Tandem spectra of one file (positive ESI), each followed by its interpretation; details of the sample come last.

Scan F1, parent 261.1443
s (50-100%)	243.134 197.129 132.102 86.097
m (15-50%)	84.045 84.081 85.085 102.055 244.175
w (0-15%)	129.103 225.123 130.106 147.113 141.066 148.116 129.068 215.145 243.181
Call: Ion C11H21N2O5+, likely [M+H]+ of C11H20N2O5; structure open. Retention time: 3.9 min. CE 32.
Peak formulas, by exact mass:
  m/z 243.134 C11H19N2O4+ (H2O lost)
  m/z 225.123 C11H17N2O3+ (2 H2O lost)
  m/z 197.129 C10H17N2O2+ (CH2O2 + H2O lost)
  m/z 147.113 C6H15N2O2+ (C5H6O3 lost)
  m/z 141.066 C6H9N2O2+ (C5H12O3 lost)
  m/z 132.102 C6H14NO2+ (C5H7NO3 lost)
  m/z 129.103 C6H13N2O+ (C5H8O4 lost)
  m/z 102.055 C4H8NO2+ (C7H13NO3 lost)
  m/z 86.097 C5H12N+ (C6H9NO5 lost)
  m/z 84.081 C5H10N+ (C6H11NO5 lost)
  m/z 84.045 C4H6NO+ (C7H15NO4 lost)
Chance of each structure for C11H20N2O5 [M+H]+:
  19% Glu-Leu, CC(C)CC(NC(=O)C(N)CCC(=O)O)C(=O)O
  10% glutamylisoleucine, CCC(C)C(NC(=O)C(N)CCC(=O)O)C(=O)O
  71% other

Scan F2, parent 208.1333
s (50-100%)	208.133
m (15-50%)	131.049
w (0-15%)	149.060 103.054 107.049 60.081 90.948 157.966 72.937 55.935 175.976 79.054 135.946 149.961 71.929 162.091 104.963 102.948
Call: The ion is C12H18NO2+. Retention time: 4.0 min. CE 32.
Peak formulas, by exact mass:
  m/z 208.133 C12H18NO2+ precursor
  m/z 162.091 C10H12NO+ (C2H6O lost)
  m/z 149.060 C9H9O2+ (C3H9N lost)
  m/z 131.049 C9H7O+ (C3H11NO lost)
  m/z 107.049 C7H7O+ (C5H11NO lost)
  m/z 103.054 C8H7+ (C4H11NO2 lost)
  m/z 79.054 C6H7+ (C6H11NO2 lost)
  m/z 60.081 C3H10N+ (C9H8O2 lost)
Chance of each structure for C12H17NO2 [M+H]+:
  13% Phenylalanine betaine, C[N+](C)(C)C(Cc1ccccc1)C(=O)[O-]
  87% other

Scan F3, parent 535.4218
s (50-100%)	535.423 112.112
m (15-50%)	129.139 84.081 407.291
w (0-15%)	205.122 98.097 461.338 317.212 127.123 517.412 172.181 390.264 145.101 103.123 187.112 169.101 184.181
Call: Best ion formula, uncertain: C30H55N4O4+. Retention time: 4.1 min. CE 32.
Peak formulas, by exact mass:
  m/z 535.423 C30H55N4O4+ precursor
  m/z 517.412 C30H53N4O3+ (H2O lost)
  m/z 461.338 C27H45N2O4+ (C3H10N2 lost)
  m/z 407.291 C23H39N2O4+ (C7H16N2 lost)
  m/z 390.264 C23H36NO4+ (C7H19N3 lost)
  m/z 317.212 C20H29O3+
  m/z 205.122 C13H17O2+
  m/z 187.112 C13H15O+
  m/z 184.181 C10H22N3+
  m/z 172.181 C9H22N3+
  m/z 169.101 C13H13+
  m/z 145.101 C11H13+
  m/z 129.139 C7H17N2+
  m/z 127.123 C7H15N2+
  m/z 112.112 C7H14N+
  m/z 103.123 C5H15N2+
  m/z 98.097 C6H12N+
  m/z 84.081 C5H10N+

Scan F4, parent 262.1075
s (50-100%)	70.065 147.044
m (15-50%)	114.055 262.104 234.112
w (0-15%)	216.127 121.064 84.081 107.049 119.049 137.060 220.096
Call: The ion is C14H16NO4+. Retention time: 4.1 min. CE 32.
Peak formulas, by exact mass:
  m/z 234.112 C13H16NO3+ (CO lost)
  m/z 147.044 C9H7O2+ (C5H9NO2 lost)
  m/z 137.060 C8H9O2+ (C6H7NO2 lost)
  m/z 121.064 C8H9O+ (C6H7NO3 lost)
  m/z 119.049 C8H7O+ (C6H9NO3 lost)
  m/z 114.055 C5H8NO2+ (C9H8O2 lost)
  m/z 107.049 C7H7O+ (C7H9NO3 lost)
  m/z 84.081 C5H10N+ (C9H6O4 lost)
  m/z 70.065 C4H8N+ (C10H8O4 lost)

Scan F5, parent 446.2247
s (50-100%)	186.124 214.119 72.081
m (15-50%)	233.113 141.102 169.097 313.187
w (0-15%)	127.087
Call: Ion C18H32N5O8+, likely [M+H]+ of C18H31N5O8; structure open. Retention time: 4.2 min. CE 32.
Peak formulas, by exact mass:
  m/z 233.113 C9H17N2O5+
  m/z 214.119 C9H16N3O3+
  m/z 186.124 C8H16N3O2+
  m/z 169.097 C8H13N2O2+
  m/z 141.102 C7H13N2O+
  m/z 127.087 C6H11N2O+
  m/z 72.081 C4H10N+
Chance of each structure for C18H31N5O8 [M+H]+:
  16% CC(C)C(NC(=O)C(N)CC(N)=O)C(=O)NC(C(=O)NC(CC(=O)O)C(=O)O)C(C)C (in silico)
  84% other

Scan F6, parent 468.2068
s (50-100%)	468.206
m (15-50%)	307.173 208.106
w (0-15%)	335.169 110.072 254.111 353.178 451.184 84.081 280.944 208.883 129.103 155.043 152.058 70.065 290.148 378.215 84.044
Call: Ion C18H31N5NaO8+, likely [M+Na]+ of C18H31N5O8; structure open. Retention time: 4.2 min. CE 32.
Peak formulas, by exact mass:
  m/z 468.206 C18H31N5NaO8+ precursor
  m/z 307.173 C13H24N4NaO3+ (C5H7NO5 lost)
  m/z 290.148 C13H21N3NaO3+ (C5H10N2O5 lost)
  m/z 254.111 C9H17N3NaO4+
  m/z 208.106 C8H15N3NaO2+
  m/z 155.043 C4H8N2NaO3+
  m/z 152.058 C5H6N5O+
  m/z 129.103 C6H13N2O+
  m/z 110.072 C5H8N3+
  m/z 84.081 C5H10N+
  m/z 84.044 C4H6NO+
  m/z 70.065 C4H8N+
Chance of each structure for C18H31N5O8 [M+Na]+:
  18% CC(C)C(NC(=O)C(N)CC(N)=O)C(=O)NC(C(=O)NC(CC(=O)O)C(=O)O)C(C)C (in silico)
  82% other

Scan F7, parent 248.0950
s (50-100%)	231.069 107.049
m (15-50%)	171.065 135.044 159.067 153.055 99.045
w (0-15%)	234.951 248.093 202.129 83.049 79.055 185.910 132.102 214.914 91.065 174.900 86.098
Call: The ion is C10H18NO4S+. Retention time: 4.2 min. CE 32.
Peak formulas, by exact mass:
  m/z 248.093 C10H18NO4S+ precursor
  m/z 231.069 C10H15O4S+ (NH3 lost)
  m/z 171.065 C8H11O4+ (C2H7NS lost)
  m/z 153.055 C8H9O3+ (C2H9NOS lost)
  m/z 135.044 C8H7O2+ (C2H11NO2S lost)
  m/z 107.049 C7H7O+ (C3H11NO3S lost)
  m/z 99.045 C5H7O2+ (C5H11NO2S lost)
  m/z 83.049 C5H7O+ (C5H11NO3S lost)
  m/z 79.055 C6H7+ (C4H11NO4S lost)

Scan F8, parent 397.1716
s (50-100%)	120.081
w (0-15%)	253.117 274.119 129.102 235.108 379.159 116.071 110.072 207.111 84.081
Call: Ion C17H25N4O7+, likely [M+H]+ of C17H24N4O7; structure open. Retention time: 4.3 min. CE 32.
Peak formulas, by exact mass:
  m/z 274.119 C14H16N3O3+ (C3H9NO4 lost)
  m/z 235.108 C12H15N2O3+ (C5H10N2O4 lost)
  m/z 129.102 C6H13N2O+
  m/z 120.081 C8H10N+
  m/z 116.071 C5H10NO2+
Chance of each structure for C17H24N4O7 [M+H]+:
  22% NCC(=O)NC(CO)C(=O)NC(Cc1ccccc1)C(=O)NC(CO)C(=O)O (in silico)
  78% other

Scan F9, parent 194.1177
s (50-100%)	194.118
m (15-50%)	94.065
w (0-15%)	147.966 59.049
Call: The ion is C11H16NO2+. Retention time: 4.3 min. CE 32.
Peak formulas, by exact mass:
  m/z 194.118 C11H16NO2+ precursor
  m/z 94.065 C6H8N+ (C5H8O2 lost)

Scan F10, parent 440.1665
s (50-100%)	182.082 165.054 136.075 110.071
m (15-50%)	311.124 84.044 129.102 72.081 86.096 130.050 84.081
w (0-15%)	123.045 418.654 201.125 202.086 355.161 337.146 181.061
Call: Ion C19H26N3O9+, likely [M+H]+ of C19H25N3O9; structure open. Retention time: 4.3 min. CE 32.
Peak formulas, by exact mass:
  m/z 311.124 C14H19N2O6+ (C5H7NO3 lost)
  m/z 202.086 C12H12NO2+
  m/z 182.082 C9H12NO3+
  m/z 181.061 C8H9N2O3+
  m/z 165.054 C9H9O3+
  m/z 136.075 C8H10NO+
  m/z 130.050 C5H8NO3+
  m/z 129.102 C6H13N2O+
  m/z 123.045 C7H7O2+
  m/z 110.071 C5H8N3+
  m/z 86.096 C5H12N+
  m/z 84.081 C5H10N+
  m/z 84.044 C4H6NO+
  m/z 72.081 C4H10N+
Chance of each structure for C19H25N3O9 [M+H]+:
  15% NC(CCC(=O)NC(CCC(=O)NC(Cc1ccc(O)cc1)C(=O)O)C(=O)O)C(=O)O (in silico)
  3% NC(CCC(=O)NC(CCC(=O)O)C(=O)NC(Cc1ccc(O)cc1)C(=O)O)C(=O)O (in silico)
  82% other

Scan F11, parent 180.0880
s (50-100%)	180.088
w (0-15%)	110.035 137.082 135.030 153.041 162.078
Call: The ion is C7H10N5O+. Retention time: 4.4 min. CE 32.
Peak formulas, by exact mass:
  m/z 180.088 C7H10N5O+ precursor
  m/z 162.078 C7H8N5+ (H2O lost)
  m/z 137.082 C6H9N4+ (HNCO lost)
  m/z 135.030 C5H3N4O+ (C2H7N lost)
  m/z 110.035 C4H4N3O+ (C3H6N2 lost)

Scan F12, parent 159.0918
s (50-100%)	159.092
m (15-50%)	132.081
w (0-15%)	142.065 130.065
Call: Ion C10H11N2+, likely [M+H]+ of C10H10N2; structure open. Retention time: 4.5 min. CE 32.
Peak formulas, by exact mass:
  m/z 159.092 C10H11N2+ precursor
  m/z 142.065 C10H8N+ (NH3 lost)
  m/z 132.081 C9H10N+ (HCN lost)
  m/z 130.065 C9H8N+ (CH3N lost)
Chance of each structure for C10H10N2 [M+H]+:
  15% 1,2,3,4-tetrahydropyrrolo[2,3-b]indole, c1ccc2c3c([nH]c2c1)NCC3
  85% other

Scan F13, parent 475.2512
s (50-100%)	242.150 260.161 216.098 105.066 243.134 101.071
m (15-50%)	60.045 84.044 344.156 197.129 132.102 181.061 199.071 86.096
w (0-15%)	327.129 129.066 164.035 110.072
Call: Ion C19H35N6O8+, likely [M+H]+ of C19H34N6O8; structure open. Likely class: Polypeptides. Retention time: 4.5 min. CE 32.
Peak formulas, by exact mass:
  m/z 344.156 C13H22N5O6+ (C6H13NO2 lost)
  m/z 327.129 C13H19N4O6+ (C6H16N2O2 lost)
  m/z 260.161 C11H22N3O4+
  m/z 243.134 C11H19N2O4+
  m/z 242.150 C11H20N3O3+
  m/z 216.098 C8H14N3O4+
  m/z 199.071 C8H11N2O4+
  m/z 197.129 C10H17N2O2+
  m/z 181.061 C8H9N2O3+
  m/z 164.035 C8H6NO3+
  m/z 132.102 C6H14NO2+
  m/z 129.066 C5H9N2O2+
  m/z 110.072 C5H8N3+
  m/z 105.066 C3H9N2O2+
  m/z 101.071 C4H9N2O+
  m/z 86.096 C5H12N+
  m/z 84.044 C4H6NO+
  m/z 60.045 C2H6NO+
Chance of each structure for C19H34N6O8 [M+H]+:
  13% CC(C)CC(NC(=O)C(CCC(N)=O)NC(=O)C(CCC(N)=O)NC(=O)C(N)CO)C(=O)O (in silico)
  87% other

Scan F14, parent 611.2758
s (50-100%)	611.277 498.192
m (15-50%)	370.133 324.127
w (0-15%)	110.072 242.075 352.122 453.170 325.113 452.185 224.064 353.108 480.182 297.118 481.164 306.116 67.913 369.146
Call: Ion C23H40N8NaO10+, likely [M+Na]+ of C23H40N8O10; structure open. Retention time: 4.5 min. CE 32.
Peak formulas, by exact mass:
  m/z 611.277 C23H40N8NaO10+ precursor
  m/z 498.192 C17H29N7NaO9+ (C6H11NO lost)
  m/z 481.164 C17H26N6NaO9+ (C6H14N2O lost)
  m/z 480.182 C17H27N7NaO8+ (C6H13NO2 lost)
  m/z 353.108 C12H18N4NaO7+
  m/z 242.075 C7H13N3NaO5+
  m/z 224.064 C7H11N3NaO4+
  m/z 110.072 C5H8N3+

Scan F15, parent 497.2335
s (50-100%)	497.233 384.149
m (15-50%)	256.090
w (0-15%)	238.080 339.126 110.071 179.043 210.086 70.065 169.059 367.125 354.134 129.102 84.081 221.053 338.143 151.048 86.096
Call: Ion C19H34N6NaO8+, likely [M+Na]+ of C19H34N6O8; structure open. Retention time: 4.5 min. CE 32.
Peak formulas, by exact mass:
  m/z 497.233 C19H34N6NaO8+ precursor
  m/z 384.149 C13H23N5NaO7+ (C6H11NO lost)
  m/z 339.126 C9H19N6O8+ (C10H15Na lost)
  m/z 338.143 C12H21N5NaO5+ (C7H13NO3 lost)
  m/z 238.080 C8H13N3NaO4+
  m/z 221.053 C8H10N2NaO4+
  m/z 179.043 C6H8N2NaO3+
  m/z 169.059 C5H10N2NaO3+
  m/z 151.048 C5H8N2NaO2+
  m/z 129.102 C6H13N2O+
  m/z 110.071 C5H8N3+
  m/z 86.096 C5H12N+
  m/z 84.081 C5H10N+
  m/z 70.065 C4H8N+

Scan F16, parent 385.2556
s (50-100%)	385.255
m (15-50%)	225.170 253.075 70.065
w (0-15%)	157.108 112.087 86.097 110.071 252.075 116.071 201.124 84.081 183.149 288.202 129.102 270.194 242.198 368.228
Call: Ion C17H33N6O4+, likely [M+H]+ of C17H32N6O4; structure open. Likely class: Carboxylic acids and derivatives. Retention time: 4.5 min. CE 32.
Peak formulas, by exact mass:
  m/z 385.255 C17H33N6O4+ precursor
  m/z 242.198 C11H24N5O+ (C6H9NO3 lost)
  m/z 225.170 C11H21N4O+ (C6H12N2O3 lost)
  m/z 201.124 C9H17N2O3+ (C8H16N4O lost)
  m/z 183.149 C10H19N2O+
  m/z 157.108 C6H13N4O+
  m/z 129.102 C6H13N2O+
  m/z 116.071 C5H10NO2+
  m/z 112.087 C5H10N3+
  m/z 110.071 C5H8N3+
  m/z 86.097 C5H12N+
  m/z 84.081 C5H10N+
  m/z 70.065 C4H8N+
Chance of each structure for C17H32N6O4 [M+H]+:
  11% Arg-Ile-Pro, CCC(C)C(NC(=O)C(N)CCCN=C(N)N)C(=O)N1CCCC1C(=O)O
  89% other

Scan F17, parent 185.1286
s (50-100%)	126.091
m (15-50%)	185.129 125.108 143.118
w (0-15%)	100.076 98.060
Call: The ion is C9H17N2O2+. Likely class: Pyrrolidines. Retention time: 4.6 min. CE 32.
Peak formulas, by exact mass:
  m/z 185.129 C9H17N2O2+ precursor
  m/z 143.118 C7H15N2O+ (C2H2O lost)
  m/z 126.091 C7H12NO+ (C2H5NO lost)
  m/z 125.108 C7H13N2+ (C2H4O2 lost)
  m/z 100.076 C5H10NO+ (C4H7NO lost)
  m/z 98.060 C5H8NO+ (C4H9NO lost)

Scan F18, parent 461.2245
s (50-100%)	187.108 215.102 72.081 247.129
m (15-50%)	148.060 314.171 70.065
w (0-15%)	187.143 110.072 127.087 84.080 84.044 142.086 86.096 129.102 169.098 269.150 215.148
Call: Ion C19H33N4O9+, likely [M+H]+ of C19H32N4O9; structure open. Retention time: 4.6 min. CE 32.
Peak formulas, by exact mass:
  m/z 314.171 C14H24N3O5+ (C5H9NO4 lost)
  m/z 269.150 C13H21N2O4+ (C6H12N2O5 lost)
  m/z 247.129 C10H19N2O5+
  m/z 215.102 C9H15N2O4+
  m/z 187.143 C9H19N2O2+
  m/z 187.108 C8H15N2O3+
  m/z 169.098 C8H13N2O2+
  m/z 148.060 C5H10NO4+
  m/z 142.086 C7H12NO2+
  m/z 129.102 C6H13N2O+
  m/z 127.087 C6H11N2O+
  m/z 110.072 C5H8N3+
  m/z 86.096 C5H12N+
  m/z 84.080 C5H10N+
  m/z 84.044 C4H6NO+
  m/z 72.081 C4H10N+
  m/z 70.065 C4H8N+

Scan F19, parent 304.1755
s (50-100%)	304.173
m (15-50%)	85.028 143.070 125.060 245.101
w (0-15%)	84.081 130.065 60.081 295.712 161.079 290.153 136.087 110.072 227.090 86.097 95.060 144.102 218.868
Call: acylcarnitine; CAR 7:1;O2; C14H25NO6; [M+H]+. The places of the oxygens and of any double bond are not determined. Retention time: 4.6 min. CE 32.
Peak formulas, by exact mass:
  m/z 304.173 C14H26NO6+ precursor
  m/z 144.102 C7H14NO2+ (C7H12O4 lost)
  m/z 143.070 C7H11O3+ (C7H15NO3 lost)
  m/z 130.065 C9H8N+ (C5H18O6 lost)
  m/z 125.060 C7H9O2+ (C7H17NO4 lost)
  m/z 86.097 C5H12N+
  m/z 85.028 C4H5O2+
  m/z 84.081 C5H10N+
  m/z 60.081 C3H10N+

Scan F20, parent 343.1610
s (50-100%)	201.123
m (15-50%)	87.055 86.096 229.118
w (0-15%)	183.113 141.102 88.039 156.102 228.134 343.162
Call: Best ion formula, uncertain: C14H23N4O6+. Retention time: 4.6 min. CE 32.
Peak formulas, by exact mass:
  m/z 343.162 C14H23N4O6+ precursor
  m/z 229.118 C10H17N2O4+ (C4H6N2O2 lost)
  m/z 228.134 C10H18N3O3+ (C4H5NO3 lost)
  m/z 201.123 C9H17N2O3+ (C5H6N2O3 lost)
  m/z 183.113 C9H15N2O2+ (C5H8N2O4 lost)
  m/z 156.102 C8H14NO2+ (C6H9N3O4 lost)
  m/z 141.102 C7H13N2O+
  m/z 88.039 C3H6NO2+
  m/z 87.055 C3H7N2O+
  m/z 86.096 C5H12N+

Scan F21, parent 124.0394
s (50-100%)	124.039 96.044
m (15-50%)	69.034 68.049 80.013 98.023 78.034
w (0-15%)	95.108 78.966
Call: The ion is C6H6NO2+. Possibly formed in the source. Retention time: 4.6 min. CE 32.
Peak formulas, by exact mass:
  m/z 124.039 C6H6NO2+ precursor
  m/z 98.023 C4H4NO2+ (C2H2 lost)
  m/z 96.044 C5H6NO+ (CO lost)
  m/z 80.013 C4H2NO+ (C2H4O lost)
  m/z 78.034 C5H4N+ (CH2O2 lost)
  m/z 69.034 C4H5O+ (C2HNO lost)
  m/z 68.049 C4H6N+ (C2O2 lost)

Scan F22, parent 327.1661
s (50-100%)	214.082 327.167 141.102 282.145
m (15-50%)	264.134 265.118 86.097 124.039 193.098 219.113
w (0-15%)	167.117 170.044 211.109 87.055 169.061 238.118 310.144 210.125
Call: The ion is C14H23N4O5+. Retention time: 4.6 min. CE 32.
Peak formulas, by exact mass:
  m/z 327.167 C14H23N4O5+ precursor
  m/z 282.145 C13H20N3O4+ (CH3NO lost)
  m/z 265.118 C13H17N2O4+ (CH6N2O lost)
  m/z 264.134 C13H18N3O3+ (CH5NO2 lost)
  m/z 238.118 C11H16N3O3+ (C3H7NO2 lost)
  m/z 219.113 C12H15N2O2+ (C2H8N2O3 lost)
  m/z 214.082 C8H12N3O4+ (C6H11NO lost)
  m/z 211.109 C10H15N2O3+ (C4H8N2O2 lost)
  m/z 193.098 C10H13N2O2+ (C4H10N2O3 lost)
  m/z 170.044 C7H8NO4+ (C7H15N3O lost)
  m/z 169.061 C7H9N2O3+ (C7H14N2O2 lost)
  m/z 167.117 C9H15N2O+ (C5H8N2O4 lost)
  m/z 141.102 C7H13N2O+ (C7H10N2O4 lost)
  m/z 124.039 C6H6NO2+
  m/z 87.055 C3H7N2O+
  m/z 86.097 C5H12N+

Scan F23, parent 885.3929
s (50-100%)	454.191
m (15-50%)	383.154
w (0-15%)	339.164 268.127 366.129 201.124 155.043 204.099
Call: Ion C34H58N10NaO16+, likely [2M+Na]+ of C17H29N5O8; structure open. Likely class: Polypeptides. Another ion of the same compound would help confirm this. Retention time: 4.6 min. CE 32.
Peak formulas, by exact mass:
  m/z 201.124 C9H17N2O3+

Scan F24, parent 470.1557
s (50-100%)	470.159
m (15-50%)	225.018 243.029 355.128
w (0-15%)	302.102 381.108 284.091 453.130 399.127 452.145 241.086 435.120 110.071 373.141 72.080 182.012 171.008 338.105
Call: Level 4: C23H23N3O8 | [M+H]+. Retention time: 4.6 min. CE 32.
Peak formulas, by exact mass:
  m/z 470.159 C23H24N3O8+ precursor
  m/z 453.130 C23H21N2O8+ (NH3 lost)
  m/z 452.145 C23H22N3O7+ (H2O lost)
  m/z 435.120 C23H19N2O7+ (H2O + NH3 lost)
  m/z 381.108 C20H17N2O6+ (C3H7NO2 lost)
  m/z 373.141 C19H21N2O6+ (C4H3NO2 lost)
  m/z 355.128 C19H19N2O5+ (C4H5NO3 lost)
  m/z 338.105 C22H14N2O2+•
  m/z 302.102 C16H16NO5+ (C7H8N2O3 lost)
  m/z 284.091 C16H14NO4+ (C7H10N2O4 lost)
  m/z 243.029 C13H7O5+
  m/z 241.086 C15H13O3+
  m/z 110.071 C5H8N3+
  m/z 72.080 C4H10N+

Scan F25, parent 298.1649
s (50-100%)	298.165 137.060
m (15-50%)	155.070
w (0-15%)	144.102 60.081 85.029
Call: The ion is C15H24NO5+. Retention time: 4.6 min. CE 32.
Peak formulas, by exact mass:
  m/z 298.165 C15H24NO5+ precursor
  m/z 155.070 C8H11O3+ (C7H13NO2 lost)
  m/z 144.102 C7H14NO2+ (C8H10O3 lost)
  m/z 137.060 C8H9O2+ (C7H15NO3 lost)
  m/z 85.029 C4H5O2+
  m/z 60.081 C3H10N+

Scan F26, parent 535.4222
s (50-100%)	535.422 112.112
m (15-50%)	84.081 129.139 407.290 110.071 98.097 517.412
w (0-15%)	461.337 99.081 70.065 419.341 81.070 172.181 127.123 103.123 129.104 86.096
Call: Best ion formula, uncertain: C30H55N4O4+. Retention time: 4.8 min. CE 32.
Peak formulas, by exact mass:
  m/z 535.422 C30H55N4O4+ precursor
  m/z 517.412 C30H53N4O3+ (H2O lost)
  m/z 461.337 C27H45N2O4+ (C3H10N2 lost)
  m/z 419.341 C29H43N2+ (CH12N2O4 lost)
  m/z 407.290 C23H39N2O4+ (C7H16N2 lost)
  m/z 172.181 C9H22N3+
  m/z 129.139 C7H17N2+
  m/z 127.123 C7H15N2+
  m/z 112.112 C7H14N+
  m/z 110.071 C5H8N3+
  m/z 103.123 C5H15N2+
  m/z 99.081 C6H11O+
  m/z 98.097 C6H12N+
  m/z 86.096 C5H12N+
  m/z 84.081 C5H10N+
  m/z 81.070 C6H9+
  m/z 70.065 C4H8N+

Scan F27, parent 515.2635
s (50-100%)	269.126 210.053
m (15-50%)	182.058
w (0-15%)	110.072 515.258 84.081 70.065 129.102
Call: The ion is C28H36N4NaO4+. Another ion of the same compound would help confirm this. Retention time: 4.8 min. CE 32.
Peak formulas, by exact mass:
  m/z 515.258 C28H36N4NaO4+ precursor
  m/z 269.126 C14H18N2NaO2+
  m/z 210.053 C11H9NNaO2+
  m/z 182.058 C10H9NNaO+
  m/z 110.072 C5H8N3+
  m/z 84.081 C5H10N+

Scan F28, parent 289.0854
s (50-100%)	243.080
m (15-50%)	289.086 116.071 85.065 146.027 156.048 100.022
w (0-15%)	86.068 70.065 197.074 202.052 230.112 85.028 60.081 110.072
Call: Ion C11H17N2O5S+, likely [M+H]+ of C11H16N2O5S; structure open. Retention time: 4.8 min. CE 32.
Peak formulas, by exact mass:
  m/z 289.086 C11H17N2O5S+ precursor
  m/z 243.080 C10H15N2O3S+ (CH2O2 lost)
  m/z 202.052 C8H12NO3S+ (C3H5NO2 lost)
  m/z 197.074 C9H13N2OS+ (C2H4O4 lost)
  m/z 156.048 C7H10NOS+ (C4H7NO4 lost)
  m/z 146.027 C5H8NO2S+ (C6H9NO3 lost)
  m/z 116.071 C5H10NO2+ (C6H7NO3S lost)
  m/z 100.022 C4H6NS+ (C7H11NO5 lost)
  m/z 85.065 C5H9O+
  m/z 70.065 C4H8N+
Chance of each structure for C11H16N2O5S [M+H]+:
  6% CC1(C(=O)O)NC(C(=O)N2CCCC2C(=O)O)CS1 (in silico)
  5% O=C(O)C1CSCC(C(=O)N2CCCC2C(=O)O)N1 (in silico)
  89% other

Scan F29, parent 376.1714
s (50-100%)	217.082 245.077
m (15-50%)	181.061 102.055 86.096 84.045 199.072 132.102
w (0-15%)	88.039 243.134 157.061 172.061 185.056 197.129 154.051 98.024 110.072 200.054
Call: Ion C15H26N3O8+, likely [M+H]+ of C15H25N3O8; structure open. Retention time: 4.8 min. CE 32.
Peak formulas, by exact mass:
  m/z 245.077 C9H13N2O6+ (C6H13NO2 lost)
  m/z 243.134 C11H19N2O4+ (C4H7NO4 lost)
  m/z 217.082 C8H13N2O5+ (C7H13NO3 lost)
  m/z 199.072 C8H11N2O4+ (C7H15NO4 lost)
  m/z 197.129 C10H17N2O2+ (C5H9NO6 lost)
  m/z 185.056 C7H9N2O4+ (C8H17NO4 lost)
  m/z 181.061 C8H9N2O3+ (C7H17NO5 lost)
  m/z 172.061 C7H10NO4+
  m/z 157.061 C6H9N2O3+
  m/z 154.051 C7H8NO3+
  m/z 132.102 C6H14NO2+
  m/z 110.072 C5H8N3+
  m/z 102.055 C4H8NO2+
  m/z 98.024 C4H4NO2+
  m/z 88.039 C3H6NO2+
  m/z 86.096 C5H12N+
  m/z 84.045 C4H6NO+
Chance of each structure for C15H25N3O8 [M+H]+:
  10% Asp-Glu-Leu, CC(C)CC(NC(=O)C(CCC(=O)O)NC(=O)C(N)CC(=O)O)C(=O)O
  7% Asp-Glu-Ile, CCC(C)C(NC(=O)C(CCC(=O)O)NC(=O)C(N)CC(=O)O)C(=O)O
  4% Glu-Asp-Ile, CCC(C)C(NC(=O)C(CC(=O)O)NC(=O)C(N)CCC(=O)O)C(=O)O
  79% other

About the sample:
Organism or sample type: Homo sapiens
Instrument: Thermo Q Exactive HF-X Orbitrap
Clinical group: normal semen quality
Material: seminal plasma
Birth outcome: Not-live birth
Sample: seminal quality: NSQ; chromatography: Reversed phase; Acquity UPLC HSS T3 C18 (100 x 2.1mm, 1.8um)
Study: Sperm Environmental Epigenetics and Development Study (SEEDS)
